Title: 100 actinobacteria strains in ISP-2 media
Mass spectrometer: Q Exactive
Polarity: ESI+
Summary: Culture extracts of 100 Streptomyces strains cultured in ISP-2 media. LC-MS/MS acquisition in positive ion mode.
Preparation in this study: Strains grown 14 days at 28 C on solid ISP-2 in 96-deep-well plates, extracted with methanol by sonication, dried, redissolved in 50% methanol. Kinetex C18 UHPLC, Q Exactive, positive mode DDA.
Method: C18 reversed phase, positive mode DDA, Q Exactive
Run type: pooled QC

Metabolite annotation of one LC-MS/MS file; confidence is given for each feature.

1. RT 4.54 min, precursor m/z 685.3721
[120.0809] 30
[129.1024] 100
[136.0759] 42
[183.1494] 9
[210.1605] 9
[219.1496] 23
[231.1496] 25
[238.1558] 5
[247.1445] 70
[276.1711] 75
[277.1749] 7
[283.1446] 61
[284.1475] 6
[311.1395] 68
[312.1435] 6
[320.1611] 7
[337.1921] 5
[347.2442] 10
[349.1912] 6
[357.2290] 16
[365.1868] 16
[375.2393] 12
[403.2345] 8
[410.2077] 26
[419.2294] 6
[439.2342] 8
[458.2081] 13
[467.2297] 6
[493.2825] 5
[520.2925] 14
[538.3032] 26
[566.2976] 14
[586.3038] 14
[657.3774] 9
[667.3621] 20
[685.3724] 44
Ion C38H49N6O6+, likely [M+H]+ of C38H48N6O6; structure open. Class: Carboxylic acids and derivatives. Confidence 1.00.
Peak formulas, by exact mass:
685.3724 = C38H49N6O6+ (precursor)
667.3621 = C38H47N6O5+ (H2O lost)
657.3774 = C37H49N6O5+ (CO lost)
586.3038 = C33H40N5O5+ (C5H9NO lost)
566.2976 = C30H40N5O6+
538.3032 = C29H40N5O5+
520.2925 = C29H38N5O4+
493.2825 = C28H37N4O4+
467.2297 = C25H31N4O5+
458.2081 = C27H28N3O4+
439.2342 = C24H31N4O4+
419.2294 = C21H31N4O5+
410.2077 = C23H28N3O4+
403.2345 = C21H31N4O4+
375.2393 = C20H31N4O3+
365.1868 = C22H25N2O3+
349.1912 = C22H25N2O2+
337.1921 = C21H25N2O2+
320.1611 = C16H22N3O4+
311.1395 = C18H19N2O3+
283.1446 = C17H19N2O2+
276.1711 = C15H22N3O2+
247.1445 = C14H19N2O2+
238.1558 = C12H20N3O2+
231.1496 = C14H19N2O+
219.1496 = C13H19N2O+
210.1605 = C11H20N3O+
183.1494 = C10H19N2O+
136.0759 = C8H10NO+
129.1024 = C6H13N2O+
120.0809 = C8H10N+

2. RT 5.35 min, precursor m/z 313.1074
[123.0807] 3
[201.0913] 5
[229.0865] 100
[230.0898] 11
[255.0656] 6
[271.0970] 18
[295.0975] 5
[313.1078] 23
The ion is C18H17O5+. Confidence 0.99.
Peak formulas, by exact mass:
313.1078 = C18H17O5+ (precursor)
295.0975 = C18H15O4+ (H2O lost)
271.0970 = C16H15O4+ (C2H2O lost)
255.0656 = C15H11O4+ (C3H6O lost)
229.0865 = C14H13O3+ (C4H4O2 lost)
201.0913 = C13H13O2+

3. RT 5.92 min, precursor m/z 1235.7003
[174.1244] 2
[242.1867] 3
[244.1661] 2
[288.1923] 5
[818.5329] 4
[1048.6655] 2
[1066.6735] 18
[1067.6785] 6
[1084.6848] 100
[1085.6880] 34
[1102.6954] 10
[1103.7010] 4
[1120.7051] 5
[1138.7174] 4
Not annotated.

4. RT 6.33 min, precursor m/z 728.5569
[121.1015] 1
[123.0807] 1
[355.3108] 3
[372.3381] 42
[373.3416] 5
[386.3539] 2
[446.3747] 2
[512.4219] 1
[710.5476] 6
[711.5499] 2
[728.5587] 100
No annotation.

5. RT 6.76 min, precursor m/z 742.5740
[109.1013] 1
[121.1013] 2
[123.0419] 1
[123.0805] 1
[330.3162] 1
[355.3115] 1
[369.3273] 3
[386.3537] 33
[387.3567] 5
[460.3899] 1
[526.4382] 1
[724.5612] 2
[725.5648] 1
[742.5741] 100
No annotation.

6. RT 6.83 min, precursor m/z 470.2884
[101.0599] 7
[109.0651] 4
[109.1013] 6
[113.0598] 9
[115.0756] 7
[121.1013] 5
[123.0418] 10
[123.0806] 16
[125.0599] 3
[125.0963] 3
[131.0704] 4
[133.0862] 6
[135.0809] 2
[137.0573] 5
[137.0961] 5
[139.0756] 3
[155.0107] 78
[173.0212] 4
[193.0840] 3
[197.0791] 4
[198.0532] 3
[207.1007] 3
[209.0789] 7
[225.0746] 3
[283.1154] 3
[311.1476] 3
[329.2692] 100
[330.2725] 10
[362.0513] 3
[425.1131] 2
The ion is C21H45NO8P+. Class: Glycerophospholipids. Confidence 1.00.
Peak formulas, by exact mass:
329.2692 = C19H37O4+
155.0107 = C3H8O5P+
137.0961 = C9H13O+
133.0862 = C6H13O3+
131.0704 = C6H11O3+
123.0806 = C8H11O+
121.1013 = C9H13+
115.0756 = C6H11O2+
113.0598 = C6H9O2+
109.1013 = C8H13+
101.0599 = C5H9O2+

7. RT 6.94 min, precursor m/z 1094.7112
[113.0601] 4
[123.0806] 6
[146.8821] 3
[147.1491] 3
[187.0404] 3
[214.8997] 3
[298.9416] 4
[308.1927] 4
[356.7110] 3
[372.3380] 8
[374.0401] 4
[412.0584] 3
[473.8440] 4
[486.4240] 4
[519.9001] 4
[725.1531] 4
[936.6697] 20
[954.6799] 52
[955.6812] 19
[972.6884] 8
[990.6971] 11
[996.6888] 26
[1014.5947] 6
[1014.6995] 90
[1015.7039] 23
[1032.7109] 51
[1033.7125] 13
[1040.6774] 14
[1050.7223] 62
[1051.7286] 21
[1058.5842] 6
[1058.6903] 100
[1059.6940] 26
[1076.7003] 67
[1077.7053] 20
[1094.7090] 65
Ion C58H100N3O16+, likely [M+H]+ of C58H99N3O16; structure open. Confidence 0.91.
Peak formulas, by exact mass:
1094.7090 = C58H100N3O16+ (precursor)
1076.7003 = C58H98N3O15+ (H2O lost)
1058.6903 = C58H96N3O14+ (2 H2O lost)
1050.7223 = C57H100N3O14+ (CO2 lost)
1032.7109 = C57H98N3O13+ (CH2O3 lost)
1014.6995 = C57H96N3O12+ (CH4O4 lost)
996.6888 = C57H94N3O11+ (CH6O5 lost)
972.6884 = C55H94N3O11+
954.6799 = C55H92N3O10+
936.6697 = C55H90N3O9+
372.3380 = C24H42N3+
123.0806 = C8H11O+
113.0601 = C6H9O2+

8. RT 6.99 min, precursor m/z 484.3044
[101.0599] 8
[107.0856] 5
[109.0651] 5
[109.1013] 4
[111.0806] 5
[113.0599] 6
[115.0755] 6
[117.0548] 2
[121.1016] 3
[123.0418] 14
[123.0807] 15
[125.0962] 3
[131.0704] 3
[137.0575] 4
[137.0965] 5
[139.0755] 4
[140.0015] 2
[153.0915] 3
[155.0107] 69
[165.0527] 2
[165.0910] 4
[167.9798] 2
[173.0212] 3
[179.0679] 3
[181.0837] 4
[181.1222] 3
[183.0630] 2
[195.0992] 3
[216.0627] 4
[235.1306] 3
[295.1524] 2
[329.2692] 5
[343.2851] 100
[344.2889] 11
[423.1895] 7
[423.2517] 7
The ion is C22H47NO8P+. Class: Glycerophospholipids. Confidence 0.99.
Peak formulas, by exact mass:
423.2517 = C20H40O7P+ (C2H7NO lost)
343.2851 = C20H39O4+
329.2692 = C19H37O4+
165.0910 = C10H13O2+
155.0107 = C3H8O5P+
137.0965 = C9H13O+
123.0807 = C8H11O+
115.0755 = C6H11O2+
113.0599 = C6H9O2+
111.0806 = C7H11O+
109.0651 = C7H9O+
107.0856 = C8H11+
101.0599 = C5H9O2+

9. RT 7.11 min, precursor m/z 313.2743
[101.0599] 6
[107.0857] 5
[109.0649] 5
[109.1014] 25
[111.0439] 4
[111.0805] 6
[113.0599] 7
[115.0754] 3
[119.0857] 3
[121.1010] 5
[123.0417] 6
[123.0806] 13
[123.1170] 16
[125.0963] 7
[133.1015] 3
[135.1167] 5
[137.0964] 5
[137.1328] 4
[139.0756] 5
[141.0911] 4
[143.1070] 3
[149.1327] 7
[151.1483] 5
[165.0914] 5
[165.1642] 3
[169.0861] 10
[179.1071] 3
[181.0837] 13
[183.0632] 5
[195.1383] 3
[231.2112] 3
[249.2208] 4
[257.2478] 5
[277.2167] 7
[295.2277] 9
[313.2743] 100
The ion is C19H37O3+. Confidence 0.92.
Peak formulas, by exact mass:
313.2743 = C19H37O3+ (precursor)
257.2478 = C16H33O2+ (C3H4O lost)
249.2208 = C17H29O+ (C2H8O2 lost)
231.2112 = C17H27+ (C2H10O3 lost)
165.1642 = C12H21+
151.1483 = C11H19+
149.1327 = C11H17+
143.1070 = C8H15O2+
141.0911 = C8H13O2+
139.0756 = C8H11O2+
137.1328 = C10H17+
137.0964 = C9H13O+
135.1167 = C10H15+
133.1015 = C10H13+
125.0963 = C8H13O+
123.1170 = C9H15+
123.0806 = C8H11O+
121.1010 = C9H13+
119.0857 = C9H11+
115.0754 = C6H11O2+
113.0599 = C6H9O2+
111.0805 = C7H11O+
111.0439 = C6H7O2+
109.1014 = C8H13+
109.0649 = C7H9O+
107.0857 = C8H11+
101.0599 = C5H9O2+

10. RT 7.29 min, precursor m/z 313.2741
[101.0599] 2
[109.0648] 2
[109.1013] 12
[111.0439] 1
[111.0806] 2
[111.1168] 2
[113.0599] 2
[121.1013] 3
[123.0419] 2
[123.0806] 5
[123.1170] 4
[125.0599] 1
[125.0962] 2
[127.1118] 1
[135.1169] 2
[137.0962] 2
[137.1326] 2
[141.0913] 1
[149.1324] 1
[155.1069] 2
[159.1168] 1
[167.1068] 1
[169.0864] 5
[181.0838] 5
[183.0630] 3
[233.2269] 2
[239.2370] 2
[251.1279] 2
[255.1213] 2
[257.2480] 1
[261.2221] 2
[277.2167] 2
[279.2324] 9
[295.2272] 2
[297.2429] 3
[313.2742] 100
The ion is C19H37O3+. Confidence 0.92.
Peak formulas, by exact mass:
313.2742 = C19H37O3+ (precursor)
297.2429 = C18H33O3+ (CH4 lost)
279.2324 = C18H31O2+ (CH6O lost)
261.2221 = C18H29O+ (CH8O2 lost)
257.2480 = C16H33O2+ (C3H4O lost)
239.2370 = C16H31O+ (C3H6O2 lost)
233.2269 = C17H29+ (C2H8O3 lost)
167.1068 = C10H15O2+
159.1168 = C12H15+
155.1069 = C9H15O2+
149.1324 = C11H17+
141.0913 = C8H13O2+
137.1326 = C10H17+
137.0962 = C9H13O+
135.1169 = C10H15+
127.1118 = C8H15O+
125.0962 = C8H13O+
125.0599 = C7H9O2+
123.1170 = C9H15+
123.0806 = C8H11O+
121.1013 = C9H13+
113.0599 = C6H9O2+
111.1168 = C8H15+
111.0806 = C7H11O+
111.0439 = C6H7O2+
109.1013 = C8H13+
109.0648 = C7H9O+
101.0599 = C5H9O2+

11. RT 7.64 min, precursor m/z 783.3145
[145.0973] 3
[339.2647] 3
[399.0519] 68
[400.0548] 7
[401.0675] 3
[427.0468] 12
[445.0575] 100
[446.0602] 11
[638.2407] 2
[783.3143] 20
No confident match or formula.

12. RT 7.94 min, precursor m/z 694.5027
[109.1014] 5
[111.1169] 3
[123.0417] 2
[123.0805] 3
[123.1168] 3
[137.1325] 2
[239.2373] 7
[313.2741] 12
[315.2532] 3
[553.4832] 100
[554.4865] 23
The ion is C36H73NO9P+. Class: Glycerophospholipids. Confidence 0.92.
Peak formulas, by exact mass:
553.4832 = C34H65O5+
313.2741 = C19H37O3+
239.2373 = C16H31O+
109.1014 = C8H13+

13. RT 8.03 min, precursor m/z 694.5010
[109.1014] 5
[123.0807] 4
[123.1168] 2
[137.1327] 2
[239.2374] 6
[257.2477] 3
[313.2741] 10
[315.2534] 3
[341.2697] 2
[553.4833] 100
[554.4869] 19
The ion is C36H73NO9P+. Class: Glycerophospholipids. Confidence 0.92.
Peak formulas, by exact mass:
553.4833 = C34H65O5+
313.2741 = C19H37O3+
239.2374 = C16H31O+
109.1014 = C8H13+

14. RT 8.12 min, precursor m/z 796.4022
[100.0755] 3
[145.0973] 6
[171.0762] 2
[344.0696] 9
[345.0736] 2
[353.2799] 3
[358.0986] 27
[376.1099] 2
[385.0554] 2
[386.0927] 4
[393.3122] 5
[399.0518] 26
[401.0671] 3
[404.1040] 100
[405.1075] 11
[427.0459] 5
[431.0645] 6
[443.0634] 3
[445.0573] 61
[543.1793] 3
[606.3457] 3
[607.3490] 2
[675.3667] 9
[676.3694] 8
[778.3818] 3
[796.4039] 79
Unknown.

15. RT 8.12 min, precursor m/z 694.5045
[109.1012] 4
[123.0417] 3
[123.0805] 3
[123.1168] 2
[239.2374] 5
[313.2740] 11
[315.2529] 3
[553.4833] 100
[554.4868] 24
The ion is C36H73NO9P+. Class: Glycerophospholipids. Confidence 0.92.
Peak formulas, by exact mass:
553.4833 = C34H65O5+
313.2740 = C19H37O3+
239.2374 = C16H31O+
109.1012 = C8H13+

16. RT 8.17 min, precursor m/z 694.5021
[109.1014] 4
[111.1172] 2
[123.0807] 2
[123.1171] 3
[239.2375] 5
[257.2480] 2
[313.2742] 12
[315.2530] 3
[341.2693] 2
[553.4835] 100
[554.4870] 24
The ion is C36H73NO9P+. Class: Glycerophospholipids. Confidence 0.92.
Peak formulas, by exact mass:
553.4835 = C34H65O5+
313.2742 = C19H37O3+
239.2375 = C16H31O+

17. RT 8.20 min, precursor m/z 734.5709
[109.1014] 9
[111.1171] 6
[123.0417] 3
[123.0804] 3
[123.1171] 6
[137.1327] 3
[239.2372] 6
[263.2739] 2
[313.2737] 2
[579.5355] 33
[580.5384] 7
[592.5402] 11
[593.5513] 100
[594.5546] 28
Lipid: PE 35:0 (C40H80NO8P, [M+H]+). Sum composition; the individual chains are not resolved.
Peak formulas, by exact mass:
593.5513 = C38H73O4+
579.5355 = C37H71O4+
239.2372 = C16H31O+
123.1171 = C9H15+
111.1171 = C8H15+
109.1014 = C8H13+

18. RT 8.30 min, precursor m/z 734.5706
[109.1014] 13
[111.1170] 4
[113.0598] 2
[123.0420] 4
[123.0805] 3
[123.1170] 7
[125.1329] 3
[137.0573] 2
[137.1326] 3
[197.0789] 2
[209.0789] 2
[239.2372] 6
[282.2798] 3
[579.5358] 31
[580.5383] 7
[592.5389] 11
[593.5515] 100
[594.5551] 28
phosphatidylethanolamine; PE 35:0; C40H80NO8P; [M+H]+.
Peak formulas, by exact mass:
593.5515 = C38H73O4+
579.5358 = C37H71O4+
239.2372 = C16H31O+
123.1170 = C9H15+
111.1170 = C8H15+
109.1014 = C8H13+
